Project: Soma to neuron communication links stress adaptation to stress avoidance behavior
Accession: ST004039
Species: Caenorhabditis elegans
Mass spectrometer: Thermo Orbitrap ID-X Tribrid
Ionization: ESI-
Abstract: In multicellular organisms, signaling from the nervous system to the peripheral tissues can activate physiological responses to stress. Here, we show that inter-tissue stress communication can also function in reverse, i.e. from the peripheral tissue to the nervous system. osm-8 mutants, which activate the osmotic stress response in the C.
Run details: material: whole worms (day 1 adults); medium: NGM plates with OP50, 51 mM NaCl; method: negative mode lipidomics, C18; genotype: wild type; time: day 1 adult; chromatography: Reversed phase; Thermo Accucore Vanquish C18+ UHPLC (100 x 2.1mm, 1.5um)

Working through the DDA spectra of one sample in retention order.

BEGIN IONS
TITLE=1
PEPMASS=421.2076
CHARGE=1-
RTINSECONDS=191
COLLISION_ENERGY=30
97.066 100 C6H9O-
369.109 66
241.850 56
160.127 56 C12H16-•
END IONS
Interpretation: The ion is C19H33O10-. This ion alone may not settle the call. (p = 0.91)

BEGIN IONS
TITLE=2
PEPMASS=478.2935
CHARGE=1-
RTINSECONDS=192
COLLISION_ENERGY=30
281.249 100 C18H33O2-
478.294 4 C23H45NO7P- (precursor)
214.049 3
282.252 2
END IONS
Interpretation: The ion is C23H45NO7P-. Possibly formed in the source. (p = 1.00)

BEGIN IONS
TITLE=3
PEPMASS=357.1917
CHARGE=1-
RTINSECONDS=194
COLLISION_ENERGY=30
59.014 100 C2H3O2-
87.009 10 C3H3O3-
55.911 9
275.202 7
286.215 7
END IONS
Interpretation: The ion is C18H29O7-. (p = 0.93)

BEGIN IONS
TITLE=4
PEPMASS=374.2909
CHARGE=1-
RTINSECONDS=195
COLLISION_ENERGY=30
314.270 100 C18H36NO3-
59.014 38 C2H3O2-
70.030 17 C3H4NO-
286.275 10 C17H36NO2-
225.222 7 C15H29O-
266.249 6 C17H32NO-
282.244 5 C17H32NO2-
254.249 3
END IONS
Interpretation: The ion is C20H40NO5-. Likely class: Carboxylic acids and derivatives. (p = 1.00)

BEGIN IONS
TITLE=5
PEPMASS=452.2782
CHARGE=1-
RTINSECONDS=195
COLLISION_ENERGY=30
255.233 100 C16H31O2-
452.278 15 C21H43NO7P- (precursor)
196.038 12 C5H11NO5P-
256.239 3
END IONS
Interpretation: LPE 16:0, C21H44NO7P, [M-H]-; lysophosphatidylethanolamine by its class-specific fragments.
